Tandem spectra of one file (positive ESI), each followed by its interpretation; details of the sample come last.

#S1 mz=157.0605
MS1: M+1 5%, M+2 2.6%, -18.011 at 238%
83.061:4[C4H7N2+ (loss of C2H2O3)] 111.056:100[C5H7N2O+ (loss of CH2O2)] 157.061:57[C6H9N2O3+ precursor]
Annotation: C6H9N2O3+; most likely C6H8N2O3 as [M+H]+. No structure assigned. Eluted at 5.3 min. Collision energy 35.
Chance of each structure for C6H8N2O3 [M+H]+: 35% O=C(O)C(O)Cc1c[nH]cn1 | 4% 2-(5-hydroxy-3-methylimidazol-4-yl)acetic acid, Cn1cnc(O)c1CC(=O)O | 4% 2-hydroxy-2-(3-methylimidazol-4-yl)acetic acid, Cn1cncc1C(O)C(=O)O | 57% none of these

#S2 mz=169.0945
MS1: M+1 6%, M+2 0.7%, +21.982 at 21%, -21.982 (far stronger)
63.048:2 66.049:3 151.085:4[C6H12N2NaO+ (loss of H2O)] 152.068:8[C6H11NNaO2+ (loss of NH3)] 169.095:100[C6H14N2NaO2+ precursor]
Annotation: Ion formula C6H14N2NaO2+; adduct and structure open. Eluted at 12.0 min. Collision energy 35.

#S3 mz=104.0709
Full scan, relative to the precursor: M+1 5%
57.034:17[C3H5O+ (loss of CH5NO)] 58.066:6 75.045:6[C3H7O2+ (loss of CH3N)] 75.055:3 86.061:100[C4H8NO+ (loss of H2O)] 87.045:25[C4H7O2+ (loss of NH3)] 104.071:86[C4H10NO2+ precursor]
Annotation: C4H9NO2, seen as [M+H]+. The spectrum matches 3-aminoisobutanoic acid, CC(CN)C(=O)O (MSI level 2). Compound class: Organic acids and derivatives / Carboxylic acids and derivatives. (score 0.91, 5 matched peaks). Eluted at 11.8 min. Collision energy 35.

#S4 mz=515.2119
104.107:100[C5H14NO+] 125.000:4 184.073:6[C5H15NO4P+] 258.110:41[C8H21NO6P+]
Annotation: Ion formula C16H41N2O12P2+; adduct and structure open. Likely class: Glycerophospholipids. Eluted at 7.1 min. Collision energy 35.
Chance of each structure for C8H20NO6P [2M+H]+: 30% Glycero-3-phosphocholine, C[N+](C)(C)CCOP(=O)([O-])OCC(O)CO | 70% none of these

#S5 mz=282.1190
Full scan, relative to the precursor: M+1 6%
53.039:6[C4H5+] 84.081:9[C5H10N+ (loss of C6H6N4O4)] 110.072:7[C5H8N3+ (loss of C6H8N2O4)] 130.086:52[C6H12NO2+ (loss of C5H4N4O2)] 150.078:16[C6H8N5+ (loss of C5H8O4)] 152.057:100[C5H6N5O+ (loss of C6H10O3)] 226.073:9
Annotation: Best ion formula, uncertain: C11H16N5O4+. Eluted at 5.8 min. Collision energy 35.

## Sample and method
Organism or sample type: Mus musculus
Mass spectrometer: Thermo Q Exactive Orbitrap
This injection: treatment: 13C-glucose infusion of dam for 3 hours; genotype: Akita diabetic dam; time: embryonic day 18; health: diabetic pregnancy (hyperglycemic); material: fetal brain
Study: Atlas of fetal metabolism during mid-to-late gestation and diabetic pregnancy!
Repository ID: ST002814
